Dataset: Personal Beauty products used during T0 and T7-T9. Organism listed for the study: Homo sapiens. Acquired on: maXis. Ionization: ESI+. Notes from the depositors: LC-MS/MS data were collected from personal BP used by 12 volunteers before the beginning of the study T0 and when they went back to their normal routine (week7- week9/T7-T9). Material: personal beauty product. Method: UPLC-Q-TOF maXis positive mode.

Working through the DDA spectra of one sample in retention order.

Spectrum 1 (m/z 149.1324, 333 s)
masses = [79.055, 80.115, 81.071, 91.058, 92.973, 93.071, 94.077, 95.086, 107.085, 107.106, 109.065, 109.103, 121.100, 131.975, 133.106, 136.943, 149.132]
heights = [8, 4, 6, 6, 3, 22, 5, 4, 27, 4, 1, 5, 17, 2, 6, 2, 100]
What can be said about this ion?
Composition C11H17+; not identified further.
Peaks:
  149.132 = C11H17+ (precursor)
  121.100 = C9H13+ (C2H4 lost)
  107.085 = C8H11+ (C3H6 lost)
  95.086 = C7H11+ (C4H6 lost)
  93.071 = C7H9+ (C4H8 lost)
  81.071 = C6H9+ (C5H8 lost)
  79.055 = C6H7+ (C5H10 lost)

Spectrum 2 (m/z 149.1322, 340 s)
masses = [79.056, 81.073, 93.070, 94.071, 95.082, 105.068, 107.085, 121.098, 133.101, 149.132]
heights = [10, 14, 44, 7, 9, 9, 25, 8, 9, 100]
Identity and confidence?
Composition C11H17+; not identified further.
Structure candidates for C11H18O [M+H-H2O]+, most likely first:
  2-(4-methylcyclohex-3-en-1-yl)but-3-en-2-ol, C=CC(C)(O)C1CC=C(C)CC1 (7%)
  Nopol, CC1(C)C2CC=C(CCO)C1C2 (7%)
  2,5,5-trimethyl-6-methylidenebicyclo[2.2.1]heptan-2-ol, C=C1C2CC(CC2(C)O)C1(C)C (7%)
  not listed (79%)
Peaks:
  149.132 = C11H17+ (precursor)
  133.101 = C10H13+ (CH4 lost)
  107.085 = C8H11+ (C3H6 lost)
  105.068 = C8H9+ (C3H8 lost)
  93.070 = C7H9+ (C4H8 lost)

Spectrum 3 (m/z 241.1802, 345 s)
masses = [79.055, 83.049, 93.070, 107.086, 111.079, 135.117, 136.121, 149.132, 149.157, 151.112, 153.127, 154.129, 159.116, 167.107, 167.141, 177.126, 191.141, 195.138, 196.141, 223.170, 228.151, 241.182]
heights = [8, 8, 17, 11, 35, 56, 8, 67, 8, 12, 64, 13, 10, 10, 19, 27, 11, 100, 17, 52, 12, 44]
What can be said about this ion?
Composition C14H25O3+; not identified further.
Peaks:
  241.182 = C14H25O3+ (precursor)
  223.170 = C14H23O2+ (H2O lost)
  195.138 = C12H19O2+ (C2H6O lost)
  177.126 = C12H17O+ (C2H8O2 lost)
  167.141 = C11H19O+ (C3H6O2 lost)
  167.107 = C10H15O2+ (C4H10O lost)
  159.116 = C12H15+ (C2H10O3 lost)
  153.127 = C10H17O+ (C4H8O2 lost)
  151.112 = C10H15O+ (C4H10O2 lost)
  149.132 = C11H17+ (C3H8O3 lost)
  135.117 = C10H15+ (C4H10O3 lost)
  111.079 = C7H11O+ (C7H14O2 lost)
  107.086 = C8H11+ (C6H14O3 lost)
  93.070 = C7H9+ (C7H16O3 lost)
  83.049 = C5H7O+ (C9H18O2 lost)
  79.055 = C6H7+ (C8H18O3 lost)

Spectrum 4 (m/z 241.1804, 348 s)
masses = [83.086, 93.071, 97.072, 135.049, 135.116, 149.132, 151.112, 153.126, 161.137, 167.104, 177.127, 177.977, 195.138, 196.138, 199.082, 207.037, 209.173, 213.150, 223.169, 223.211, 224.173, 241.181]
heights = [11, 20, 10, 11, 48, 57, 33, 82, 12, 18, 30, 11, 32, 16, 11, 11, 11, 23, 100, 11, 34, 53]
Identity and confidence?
Composition C14H25O3+; not identified further.
Peaks:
  241.181 = C14H25O3+ (precursor)
  223.169 = C14H23O2+ (H2O lost)
  195.138 = C12H19O2+ (C2H6O lost)
  177.127 = C12H17O+ (C2H8O2 lost)
  153.126 = C10H17O+ (C4H8O2 lost)
  151.112 = C10H15O+ (C4H10O2 lost)
  149.132 = C11H17+ (C3H8O3 lost)
  135.116 = C10H15+ (C4H10O3 lost)
  93.071 = C7H9+ (C7H16O3 lost)
  83.086 = C6H11+ (C8H14O3 lost)

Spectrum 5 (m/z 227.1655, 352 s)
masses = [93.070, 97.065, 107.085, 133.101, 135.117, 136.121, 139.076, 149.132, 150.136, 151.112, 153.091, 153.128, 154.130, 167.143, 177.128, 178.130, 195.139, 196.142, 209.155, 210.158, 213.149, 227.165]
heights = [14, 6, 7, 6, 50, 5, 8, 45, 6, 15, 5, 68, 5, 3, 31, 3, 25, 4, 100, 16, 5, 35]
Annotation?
Composition C13H23O3+; not identified further.
Peaks:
  227.165 = C13H23O3+ (precursor)
  213.149 = C12H21O3+ (CH2 lost)
  209.155 = C13H21O2+ (H2O lost)
  195.139 = C12H19O2+ (CH4O lost)
  177.128 = C12H17O+ (CH6O2 lost)
  153.128 = C10H17O+ (C3H6O2 lost)
  153.091 = C9H13O2+ (C4H10O lost)
  151.112 = C10H15O+ (C3H8O2 lost)
  149.132 = C11H17+ (C2H6O3 lost)
  139.076 = C8H11O2+ (C5H12O lost)
  135.117 = C10H15+ (C3H8O3 lost)
  133.101 = C10H13+ (C3H10O3 lost)
  107.085 = C8H11+ (C5H12O3 lost)
  97.065 = C6H9O+ (C7H14O2 lost)
  93.070 = C7H9+ (C6H14O3 lost)

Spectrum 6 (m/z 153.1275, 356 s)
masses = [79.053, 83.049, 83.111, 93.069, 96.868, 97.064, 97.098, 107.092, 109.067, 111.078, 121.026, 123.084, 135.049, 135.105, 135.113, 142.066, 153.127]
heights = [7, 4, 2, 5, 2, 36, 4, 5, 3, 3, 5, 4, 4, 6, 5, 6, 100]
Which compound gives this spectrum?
Composition C10H17O+; not identified further. May be an in-source fragment.
Peaks:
  153.127 = C10H17O+ (precursor)
  97.064 = C6H9O+ (C4H8 lost)
  93.069 = C7H9+ (C3H8O lost)
  83.049 = C5H7O+ (C5H10 lost)
  79.053 = C6H7+ (C4H10O lost)

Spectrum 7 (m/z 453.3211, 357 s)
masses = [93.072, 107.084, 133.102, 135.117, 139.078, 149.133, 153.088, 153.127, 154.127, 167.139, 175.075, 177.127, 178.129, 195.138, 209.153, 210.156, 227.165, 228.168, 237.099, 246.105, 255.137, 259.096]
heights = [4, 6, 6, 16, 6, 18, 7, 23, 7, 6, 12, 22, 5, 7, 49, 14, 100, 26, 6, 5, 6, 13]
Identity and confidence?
Composition C26H45O6+; not identified further.
Peaks:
  227.165 = C13H23O3+
  209.153 = C13H21O2+
  195.138 = C12H19O2+
  177.127 = C12H17O+
  175.075 = C11H11O2+
  153.127 = C10H17O+
  149.133 = C11H17+
  135.117 = C10H15+
  133.102 = C10H13+

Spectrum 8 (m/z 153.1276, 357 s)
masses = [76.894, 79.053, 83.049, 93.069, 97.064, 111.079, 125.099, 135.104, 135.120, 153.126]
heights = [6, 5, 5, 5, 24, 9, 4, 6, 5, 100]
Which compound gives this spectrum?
Composition C10H17O+; not identified further.
Peaks:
  153.126 = C10H17O+ (precursor)
  111.079 = C7H11O+ (C3H6 lost)
  97.064 = C6H9O+ (C4H8 lost)
  93.069 = C7H9+ (C3H8O lost)
  83.049 = C5H7O+ (C5H10 lost)
  79.053 = C6H7+ (C4H10O lost)
